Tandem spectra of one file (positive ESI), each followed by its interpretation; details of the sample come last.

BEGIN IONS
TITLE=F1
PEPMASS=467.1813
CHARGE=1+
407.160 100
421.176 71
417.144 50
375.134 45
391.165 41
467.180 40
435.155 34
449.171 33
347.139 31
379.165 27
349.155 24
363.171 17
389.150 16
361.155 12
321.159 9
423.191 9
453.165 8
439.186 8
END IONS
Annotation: C25H27N2O7+; most likely C25H26N2O7 as [M+H]+. No structure assigned. It comes off at 506 s.
Peak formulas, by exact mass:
467.180 = C25H27N2O7+ precursor
453.165 = C24H25N2O7+ (CH2 lost)
449.171 = C25H25N2O6+ (H2O lost)
439.186 = C24H27N2O6+ (CO lost)
435.155 = C24H23N2O6+ (CH4O lost)
423.191 = C24H27N2O5+ (CO2 lost)
421.176 = C24H25N2O5+ (CH2O2 lost)
417.144 = C24H21N2O5+ (CH6O2 lost)
407.160 = C23H23N2O5+ (C2H4O2 lost)
391.165 = C23H23N2O4+ (C2H4O3 lost)
389.150 = C23H21N2O4+ (C2H6O3 lost)
379.165 = C22H23N2O4+ (C3H4O3 lost)
375.134 = C22H19N2O4+ (C3H8O3 lost)
363.171 = C22H23N2O3+
361.155 = C22H21N2O3+
349.155 = C21H21N2O3+
347.139 = C21H19N2O3+
321.159 = C20H21N2O2+

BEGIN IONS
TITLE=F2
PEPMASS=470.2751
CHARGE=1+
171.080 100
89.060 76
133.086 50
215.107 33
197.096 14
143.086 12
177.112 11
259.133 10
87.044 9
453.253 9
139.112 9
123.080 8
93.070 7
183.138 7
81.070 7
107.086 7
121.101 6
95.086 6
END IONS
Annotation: C24H40NO8+; most likely C24H36O8 as [M+NH4]+. No structure assigned. It comes off at 506 s.
Peak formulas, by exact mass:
215.107 = C14H15O2+
197.096 = C14H13O+
183.138 = C11H19O2+
177.112 = C8H17O4+
171.080 = C12H11O+
143.086 = C11H11+
139.112 = C9H15O+
133.086 = C6H13O3+
123.080 = C8H11O+
121.101 = C9H13+
107.086 = C8H11+
95.086 = C7H11+
93.070 = C7H9+
89.060 = C4H9O2+
87.044 = C4H7O2+
81.070 = C6H9+

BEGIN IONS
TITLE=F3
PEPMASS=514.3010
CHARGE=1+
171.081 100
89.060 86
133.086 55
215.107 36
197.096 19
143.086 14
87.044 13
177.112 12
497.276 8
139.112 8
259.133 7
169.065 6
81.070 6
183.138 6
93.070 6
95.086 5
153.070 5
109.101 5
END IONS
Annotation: C26H44NO9+; most likely C26H40O9 as [M+NH4]+. No structure assigned. It comes off at 510 s.
Peak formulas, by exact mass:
497.276 = C26H41O9+ (NH3 lost)
259.133 = C16H19O3+
215.107 = C14H15O2+
197.096 = C14H13O+
183.138 = C11H19O2+
177.112 = C8H17O4+
171.081 = C12H11O+
169.065 = C12H9O+
153.070 = C12H9+
143.086 = C11H11+
139.112 = C9H15O+
133.086 = C6H13O3+
109.101 = C8H13+
95.086 = C7H11+
93.070 = C7H9+
89.060 = C4H9O2+
87.044 = C4H7O2+
81.070 = C6H9+

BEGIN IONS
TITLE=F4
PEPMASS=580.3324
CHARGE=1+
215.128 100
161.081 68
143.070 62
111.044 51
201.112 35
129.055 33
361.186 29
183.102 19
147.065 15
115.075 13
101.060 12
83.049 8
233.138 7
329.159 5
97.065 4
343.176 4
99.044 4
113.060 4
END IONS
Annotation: C27H50NO12+; most likely C27H46O12 as [M+NH4]+. No structure assigned. It comes off at 525 s.
Peak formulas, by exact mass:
361.186 = C17H29O8+
343.176 = C17H27O7+
329.159 = C16H25O7+
233.138 = C11H21O5+
215.128 = C11H19O4+
201.112 = C10H17O4+
183.102 = C10H15O3+
161.081 = C7H13O4+
147.065 = C6H11O4+
143.070 = C7H11O3+
129.055 = C6H9O3+
115.075 = C6H11O2+
111.044 = C6H7O2+
101.060 = C5H9O2+
99.044 = C5H7O2+
97.065 = C6H9O+
83.049 = C5H7O+

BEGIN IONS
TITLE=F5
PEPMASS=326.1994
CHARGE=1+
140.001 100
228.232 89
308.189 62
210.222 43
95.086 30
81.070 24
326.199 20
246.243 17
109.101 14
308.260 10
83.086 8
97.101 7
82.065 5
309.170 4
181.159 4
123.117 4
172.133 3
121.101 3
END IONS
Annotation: C14H32NO5S+; most likely C14H31NO5S as [M+H]+. No structure assigned. It comes off at 526 s.
Chance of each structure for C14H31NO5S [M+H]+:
CCCCCCCCCCCC(O)C(N)COS(=O)(=O)O (in silico), p=0.14
other, p=0.86
Peak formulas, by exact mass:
326.199 = C14H32NO5S+ precursor
308.189 = C14H30NO4S+ (H2O lost)
246.243 = C14H32NO2+ (SO3 lost)
228.232 = C14H30NO+ (H2O4S lost)
181.159 = C12H21O+
140.001 = C2H6NO4S+
123.117 = C9H15+
109.101 = C8H13+
97.101 = C7H13+
95.086 = C7H11+
83.086 = C6H11+
82.065 = C5H8N+
81.070 = C6H9+

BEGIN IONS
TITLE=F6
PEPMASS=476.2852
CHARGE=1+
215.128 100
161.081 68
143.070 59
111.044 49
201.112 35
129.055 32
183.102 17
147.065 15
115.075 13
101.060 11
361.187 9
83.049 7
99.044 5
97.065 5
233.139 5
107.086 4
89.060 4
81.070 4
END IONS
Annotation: C23H42NO9+; most likely C23H38O9 as [M+NH4]+. No structure assigned. It comes off at 531 s.
Peak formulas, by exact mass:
361.187 = C17H29O8+
233.139 = C11H21O5+
215.128 = C11H19O4+
201.112 = C10H17O4+
183.102 = C10H15O3+
161.081 = C7H13O4+
147.065 = C6H11O4+
143.070 = C7H11O3+
129.055 = C6H9O3+
115.075 = C6H11O2+
111.044 = C6H7O2+
107.086 = C8H11+
101.060 = C5H9O2+
99.044 = C5H7O2+
97.065 = C6H9O+
89.060 = C4H9O2+
83.049 = C5H7O+

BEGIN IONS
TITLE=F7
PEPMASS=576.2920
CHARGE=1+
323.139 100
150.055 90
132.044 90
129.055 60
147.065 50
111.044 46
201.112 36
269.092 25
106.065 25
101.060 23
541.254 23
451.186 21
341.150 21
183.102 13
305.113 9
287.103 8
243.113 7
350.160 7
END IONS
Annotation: C29H42N3O9+; most likely C29H38N2O9 as [M+NH4]+. No structure assigned. It comes off at 545 s.
Peak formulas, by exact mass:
541.254 = C29H37N2O8+ (H2O + NH3 lost)
350.160 = C18H24NO6+
341.150 = C19H21N2O4+
323.139 = C19H19N2O3+
305.113 = C15H17N2O5+
287.103 = C15H15N2O4+
269.092 = C15H13N2O3+
243.113 = C14H15N2O2+
201.112 = C10H17O4+
183.102 = C10H15O3+
150.055 = C8H8NO2+
147.065 = C6H11O4+
132.044 = C8H6NO+
129.055 = C6H9O3+
111.044 = C6H7O2+
106.065 = C7H8N+
101.060 = C5H9O2+

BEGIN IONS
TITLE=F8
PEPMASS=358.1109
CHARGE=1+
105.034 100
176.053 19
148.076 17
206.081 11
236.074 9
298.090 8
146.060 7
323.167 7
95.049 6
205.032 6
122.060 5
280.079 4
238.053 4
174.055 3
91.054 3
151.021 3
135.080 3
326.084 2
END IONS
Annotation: C19H20NO4S+; most likely C19H19NO4S as [M+H]+. No structure assigned. It comes off at 547 s.
Chance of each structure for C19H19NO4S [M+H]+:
COC(=O)C(CSCC(=O)c1ccccc1)NC(=O)c1ccccc1 (in silico), p=0.10
other, p=0.90
Peak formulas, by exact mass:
298.090 = C17H16NO2S+ (C2H4O2 lost)
280.079 = C17H14NOS+ (C2H6O3 lost)
236.074 = C12H14NO2S+
206.081 = C11H12NO3+
205.032 = C11H9O2S+
176.053 = C10H10NS+
148.076 = C9H10NO+
146.060 = C9H8NO+
122.060 = C7H8NO+
105.034 = C7H5O+
95.049 = C6H7O+

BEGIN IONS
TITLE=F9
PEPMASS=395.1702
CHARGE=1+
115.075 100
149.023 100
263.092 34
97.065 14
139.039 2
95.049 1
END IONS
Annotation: C20H27O8+; most likely C20H26O8 as [M+H]+. No structure assigned. It comes off at 550 s.
Chance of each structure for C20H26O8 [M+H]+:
6-[2-(5-carboxypentoxycarbonyl)benzoyl]oxyhexanoic acid, O=C(O)CCCCCOC(=O)c1ccccc1C(=O)OCCCCCC(=O)O, p=0.11
CC1(C)OCC(COC(=O)c2ccccc2C(=O)OCC2COC(C)(C)O2)O1, p=0.08
other, p=0.81
Peak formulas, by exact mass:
263.092 = C14H15O5+
149.023 = C8H5O3+
115.075 = C6H11O2+
97.065 = C6H9O+

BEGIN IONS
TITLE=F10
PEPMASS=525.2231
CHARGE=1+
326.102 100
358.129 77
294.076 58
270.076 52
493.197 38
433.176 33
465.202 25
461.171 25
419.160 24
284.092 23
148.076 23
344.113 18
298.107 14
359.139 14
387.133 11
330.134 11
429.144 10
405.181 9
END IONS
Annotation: C28H33N2O8+; most likely C28H32N2O8 as [M+H]+. No structure assigned. It comes off at 552 s.
Peak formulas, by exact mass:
493.197 = C27H29N2O7+ (CH4O lost)
465.202 = C26H29N2O6+ (C2H4O2 lost)
461.171 = C26H25N2O6+ (C2H8O2 lost)
433.176 = C25H25N2O5+ (C3H8O3 lost)
429.144 = C25H21N2O5+ (C3H12O3 lost)
419.160 = C24H23N2O5+
405.181 = C24H25N2O4+
359.139 = C22H19N2O3+
358.129 = C19H20NO6+
344.113 = C18H18NO6+
330.134 = C18H20NO5+
326.102 = C18H16NO5+
298.107 = C17H16NO4+
294.076 = C17H12NO4+
284.092 = C16H14NO4+
270.076 = C15H12NO4+
148.076 = C9H10NO+

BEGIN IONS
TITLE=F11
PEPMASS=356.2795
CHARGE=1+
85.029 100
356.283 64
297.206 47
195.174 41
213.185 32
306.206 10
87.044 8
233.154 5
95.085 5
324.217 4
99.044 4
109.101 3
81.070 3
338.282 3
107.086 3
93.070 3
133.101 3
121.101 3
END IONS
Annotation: Level 3: CAR 13:1 | C20H37NO4 | [M+H]+. The chain is known only by its carbons and double bonds. It comes off at 556 s.
Peak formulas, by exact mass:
356.283 = C20H38NO4+ precursor
297.206 = C17H29O4+ (C3H9N lost)
213.185 = C13H25O2+
195.174 = C13H23O+
99.044 = C5H7O2+
95.085 = C7H11+
87.044 = C4H7O2+
85.029 = C4H5O2+

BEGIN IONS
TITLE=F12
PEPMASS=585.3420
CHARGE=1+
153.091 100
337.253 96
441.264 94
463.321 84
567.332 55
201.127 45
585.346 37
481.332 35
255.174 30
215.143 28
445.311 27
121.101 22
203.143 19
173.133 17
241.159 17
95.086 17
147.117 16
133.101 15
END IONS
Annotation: Composition C34H49O8+; not identified further. It comes off at 560 s.
Peak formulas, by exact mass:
585.346 = C34H49O8+ precursor
567.332 = C34H47O7+ (H2O lost)
481.332 = C31H45O4+
463.321 = C31H43O3+
445.311 = C31H41O2+
441.264 = C27H37O5+
337.253 = C24H33O+
255.174 = C18H23O+
241.159 = C17H21O+
215.143 = C15H19O+
203.143 = C14H19O+
201.127 = C14H17O+
173.133 = C13H17+
153.091 = C9H13O2+
147.117 = C11H15+
133.101 = C10H13+
121.101 = C9H13+
95.086 = C7H11+

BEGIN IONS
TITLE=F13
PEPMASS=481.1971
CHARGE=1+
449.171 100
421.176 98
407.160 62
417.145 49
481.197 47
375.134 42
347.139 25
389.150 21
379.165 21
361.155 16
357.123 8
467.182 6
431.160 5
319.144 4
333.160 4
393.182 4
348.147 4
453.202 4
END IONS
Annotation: C26H29N2O7+; most likely C26H28N2O7 as [M+H]+. No structure assigned. It comes off at 566 s.
Peak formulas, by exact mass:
481.197 = C26H29N2O7+ precursor
467.182 = C25H27N2O7+ (CH2 lost)
449.171 = C25H25N2O6+ (CH4O lost)
431.160 = C25H23N2O5+ (CH6O2 lost)
421.176 = C24H25N2O5+ (C2H4O2 lost)
417.145 = C24H21N2O5+ (C2H8O2 lost)
407.160 = C23H23N2O5+ (C3H6O2 lost)
393.182 = C23H25N2O4+ (C3H4O3 lost)
389.150 = C23H21N2O4+ (C3H8O3 lost)
379.165 = C22H23N2O4+
375.134 = C22H19N2O4+
361.155 = C22H21N2O3+
347.139 = C21H19N2O3+
333.160 = C21H21N2O2+
319.144 = C20H19N2O2+

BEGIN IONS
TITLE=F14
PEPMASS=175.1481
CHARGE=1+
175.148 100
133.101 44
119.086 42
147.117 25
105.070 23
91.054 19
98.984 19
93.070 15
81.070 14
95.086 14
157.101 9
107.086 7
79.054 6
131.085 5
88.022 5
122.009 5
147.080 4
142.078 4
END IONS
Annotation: Composition C13H19+; not identified further. It comes off at 566 s.
Chance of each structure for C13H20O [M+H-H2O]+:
2,5,5-trimethyl-1,3,6,7-tetrahydronaphthalen-2-ol, CC1(O)CC=C2C(=CCCC2(C)C)C1, p=0.12
CC1=CC2=CC(O)CC(C)(C)C2CC1 (in silico), p=0.03
other, p=0.85
Peak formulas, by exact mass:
175.148 = C13H19+ precursor
147.117 = C11H15+ (C2H4 lost)
133.101 = C10H13+ (C3H6 lost)
131.085 = C10H11+ (C3H8 lost)
119.086 = C9H11+ (C4H8 lost)
107.086 = C8H11+ (C5H8 lost)
105.070 = C8H9+ (C5H10 lost)
95.086 = C7H11+ (C6H8 lost)
93.070 = C7H9+ (C6H10 lost)
91.054 = C7H7+ (C6H12 lost)
81.070 = C6H9+ (C7H10 lost)
79.054 = C6H7+ (C7H12 lost)

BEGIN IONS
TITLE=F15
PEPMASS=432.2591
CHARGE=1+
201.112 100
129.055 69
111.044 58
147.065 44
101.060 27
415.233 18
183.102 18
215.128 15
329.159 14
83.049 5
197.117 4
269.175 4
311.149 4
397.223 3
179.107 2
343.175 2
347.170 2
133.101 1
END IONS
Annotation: C21H38NO8+; most likely C21H34O8 as [M+NH4]+. No structure assigned. It comes off at 596 s.
Peak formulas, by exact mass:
415.233 = C21H35O8+ (NH3 lost)
329.159 = C16H25O7+
269.175 = C15H25O4+
215.128 = C11H19O4+
201.112 = C10H17O4+
197.117 = C11H17O3+
183.102 = C10H15O3+
147.065 = C6H11O4+
129.055 = C6H9O3+
111.044 = C6H7O2+
101.060 = C5H9O2+
83.049 = C5H7O+

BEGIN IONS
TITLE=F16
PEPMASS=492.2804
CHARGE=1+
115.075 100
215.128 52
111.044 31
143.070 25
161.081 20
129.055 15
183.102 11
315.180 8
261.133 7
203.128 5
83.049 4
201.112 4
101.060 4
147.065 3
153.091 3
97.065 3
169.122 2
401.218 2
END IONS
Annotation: C23H42NO10+; most likely C23H38O10 as [M+NH4]+. No structure assigned. It comes off at 597 s.
Peak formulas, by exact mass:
315.180 = C16H27O6+
261.133 = C12H21O6+
215.128 = C11H19O4+
203.128 = C10H19O4+
183.102 = C10H15O3+
161.081 = C7H13O4+
143.070 = C7H11O3+
129.055 = C6H9O3+
115.075 = C6H11O2+
111.044 = C6H7O2+
83.049 = C5H7O+

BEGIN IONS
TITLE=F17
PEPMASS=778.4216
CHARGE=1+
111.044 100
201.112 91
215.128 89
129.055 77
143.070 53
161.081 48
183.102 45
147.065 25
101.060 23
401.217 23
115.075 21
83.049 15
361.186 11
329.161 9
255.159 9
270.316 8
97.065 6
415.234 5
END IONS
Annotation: C37H64NO16+; most likely C37H60O16 as [M+NH4]+. No structure assigned. It comes off at 611 s.
Peak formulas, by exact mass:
401.217 = C20H33O8+
361.186 = C17H29O8+
329.161 = C16H25O7+
270.316 = C18H40N+
255.159 = C14H23O4+
215.128 = C11H19O4+
201.112 = C10H17O4+
183.102 = C10H15O3+
161.081 = C7H13O4+
147.065 = C6H11O4+
143.070 = C7H11O3+
129.055 = C6H9O3+
115.075 = C6H11O2+
111.044 = C6H7O2+
101.060 = C5H9O2+
97.065 = C6H9O+
83.049 = C5H7O+

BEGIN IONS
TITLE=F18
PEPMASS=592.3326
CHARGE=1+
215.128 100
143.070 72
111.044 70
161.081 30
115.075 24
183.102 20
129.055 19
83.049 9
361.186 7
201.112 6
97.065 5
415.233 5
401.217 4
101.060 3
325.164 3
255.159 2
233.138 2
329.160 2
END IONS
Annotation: C28H50NO12+; most likely C28H46O12 as [M+NH4]+. No structure assigned. It comes off at 613 s.
Peak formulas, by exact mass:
415.233 = C21H35O8+
361.186 = C17H29O8+
215.128 = C11H19O4+
201.112 = C10H17O4+
183.102 = C10H15O3+
161.081 = C7H13O4+
143.070 = C7H11O3+
129.055 = C6H9O3+
115.075 = C6H11O2+
111.044 = C6H7O2+
97.065 = C6H9O+
83.049 = C5H7O+

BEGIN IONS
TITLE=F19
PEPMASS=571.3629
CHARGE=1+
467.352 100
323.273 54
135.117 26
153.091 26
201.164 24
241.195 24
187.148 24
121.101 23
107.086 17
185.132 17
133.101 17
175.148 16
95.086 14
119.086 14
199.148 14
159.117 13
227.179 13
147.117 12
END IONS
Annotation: Composition C34H51O7+; not identified further. It comes off at 621 s.
Peak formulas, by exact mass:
467.352 = C31H47O3+
323.273 = C24H35+
241.195 = C18H25+
227.179 = C17H23+
201.164 = C15H21+
199.148 = C15H19+
187.148 = C14H19+
185.132 = C14H17+
175.148 = C13H19+
159.117 = C12H15+
153.091 = C9H13O2+
147.117 = C11H15+
135.117 = C10H15+
133.101 = C10H13+
121.101 = C9H13+
119.086 = C9H11+
107.086 = C8H11+
95.086 = C7H11+

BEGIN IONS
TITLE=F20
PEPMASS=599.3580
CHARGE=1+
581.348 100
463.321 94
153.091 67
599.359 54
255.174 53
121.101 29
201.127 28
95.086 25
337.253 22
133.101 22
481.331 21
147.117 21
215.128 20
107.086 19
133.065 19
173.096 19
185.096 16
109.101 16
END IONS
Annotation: C35H51O8+; most likely C35H50O8 as [M+H]+. No structure assigned. It comes off at 625 s.
Peak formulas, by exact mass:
599.359 = C35H51O8+ precursor
581.348 = C35H49O7+ (H2O lost)
481.331 = C31H45O4+
463.321 = C31H43O3+
337.253 = C24H33O+
255.174 = C18H23O+
215.128 = C11H19O4+
201.127 = C14H17O+
185.096 = C13H13O+
173.096 = C12H13O+
153.091 = C9H13O2+
147.117 = C11H15+
133.101 = C10H13+
133.065 = C9H9O+
121.101 = C9H13+
109.101 = C8H13+
107.086 = C8H11+
95.086 = C7H11+

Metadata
Source given for the study: environmental samples
Mass spectrometer: Q Exactive
Study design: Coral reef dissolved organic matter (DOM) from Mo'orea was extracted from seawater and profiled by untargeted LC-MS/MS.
Setting: coral reef, Mo'orea
Material: seawater DOM (PPL extract)
Method: Q Exactive LC-MS/MS, PPL extract
Study: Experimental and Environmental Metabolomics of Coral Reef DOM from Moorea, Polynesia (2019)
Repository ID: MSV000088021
